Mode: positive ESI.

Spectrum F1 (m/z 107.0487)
50.0150 (999)
51.0222 (537) C4H3+
52.0150 (71)
55.9358 (256)
61.0064 (152)
62.0144 (380)
63.9388 (51)
Result: Ion formula C7H7O+; adduct and structure open. tR 0.7 min.

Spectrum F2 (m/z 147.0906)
50.0144 (99)
51.0228 (999) C4H3+
52.0146 (70)
52.0301 (161)
63.0195 (78)
65.0372 (333) C5H5+
66.0440 (123)
77.0382 (168) C6H5+
78.0325 (109) C5H4N+
80.0497 (210) C5H6N+
89.0391 (119) C7H5+
91.0554 (92) C7H7+
92.0497 (117) C6H6N+
94.0601 (76)
Result: Likely formula C9H10N2 ([M+H]+, ion C9H11N2+). tR 0.7 min.
Structure candidates for C9H10N2 [M+H]+, most likely first: 0.27 Dimethylbenzimidazole, Cc1cc2nc[nH]c2cc1C | 0.05 4,5-dimethyl-1H-benzimidazole, Cc1ccc2[nH]cnc2c1C | 0.04 2,6-dimethyl-1H-benzimidazole, Cc1ccc2nc(C)[nH]c2c1 | 0.64 none of these

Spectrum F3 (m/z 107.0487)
50.0135 (406)
51.0221 (999) C4H3+
53.0353 (268)
54.0341 (59)
55.9334 (615)
59.9954 (76)
61.0070 (357)
62.0137 (331)
63.0214 (85) C5H3+
74.0119 (189)
75.0175 (102)
86.0065 (77)
Result: Ion formula C7H7O+; adduct and structure open. tR 0.7 min.

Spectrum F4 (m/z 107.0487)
50.0146 (999)
51.0226 (295) C4H3+
52.0277 (57)
62.0139 (444)
63.0214 (60) C5H3+
Result: Ion formula C7H7O+; adduct and structure open. tR 0.7 min.

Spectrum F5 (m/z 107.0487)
50.0151 (538)
51.0222 (999) C4H3+
55.9314 (71)
60.0007 (100)
61.0047 (438)
62.0125 (272)
63.0240 (116) C5H3+
66.9429 (51)
74.0116 (97)
Result: Ion formula C7H7O+; adduct and structure open. tR 0.7 min.

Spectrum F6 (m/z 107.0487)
50.0153 (999)
51.0222 (309) C4H3+
52.0301 (82)
53.0020 (121) C3HO+
53.0350 (181)
55.9339 (115)
61.0070 (128)
62.0149 (221)
63.0214 (101) C5H3+
75.0085 (51)
77.0034 (149)
80.9461 (55)
Result: Ion formula C7H7O+; adduct and structure open. tR 0.7 min.

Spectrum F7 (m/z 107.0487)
50.0135 (500)
51.0239 (999) C4H3+
53.0374 (135) C4H5+
53.9382 (85)
55.9381 (120)
61.0068 (246)
62.0152 (617)
63.0241 (117) C5H3+
66.0066 (301)
74.0108 (225)
75.0085 (50)
76.0196 (488)
Result: Ion formula C7H7O+; adduct and structure open. tR 0.8 min.

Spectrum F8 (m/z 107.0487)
50.0134 (999)
51.0078 (121)
51.0226 (400) C4H3+
52.0242 (273)
52.9999 (133)
53.0378 (412) C4H5+
54.9370 (91)
61.0074 (294)
66.0315 (303)
67.0157 (111)
74.0125 (254)
75.0082 (100)
78.0342 (263)
80.0468 (291)
Result: Ion formula C7H7O+; adduct and structure open. tR 0.9 min.

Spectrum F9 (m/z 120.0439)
50.0168 (287)
51.0111 (159)
52.0196 (999) C3H2N+
61.0066 (207)
62.0154 (425)
63.0192 (200)
64.9312 (100)
65.0232 (166)
73.0084 (54)
Result: Likely formula C7H5NO ([M+H]+, ion C7H6NO+). tR 1.2 min.
Structure candidates for C7H5NO [M+H]+, most likely first: 0.24 Anthranil, c1ccc2nocc2c1 | 0.04 Benzisoxazole, c1ccc2oncc2c1 | 0.72 none of these

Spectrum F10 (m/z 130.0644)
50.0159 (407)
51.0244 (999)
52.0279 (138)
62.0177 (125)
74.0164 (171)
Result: [M+H]+, C9H7N, c1ccc2ncccc2c1, Quinoline [level 2]. Belongs to Organoheterocyclic compounds > Quinolines and derivatives. tR 1.2 min.

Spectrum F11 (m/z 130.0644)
50.0150 (322)
51.0223 (999) C4H3+
52.0250 (158)
63.0210 (68)
75.0210 (68)
Result: [M+H]+, C9H7N, c1ccc2ncccc2c1, Quinoline [level 2]. tR 1.2 min.

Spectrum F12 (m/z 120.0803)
50.0015 (748) C3N+
51.0093 (999)
52.0139 (133)
63.0082 (67)
73.9938 (53)
Result: Ion formula C8H10N+; adduct and structure open. tR 1.3 min.

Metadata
Source: Antarctic bacteria
Mass spectrometer: Agilent QTOF
Sample metadata: medium: M2
Study: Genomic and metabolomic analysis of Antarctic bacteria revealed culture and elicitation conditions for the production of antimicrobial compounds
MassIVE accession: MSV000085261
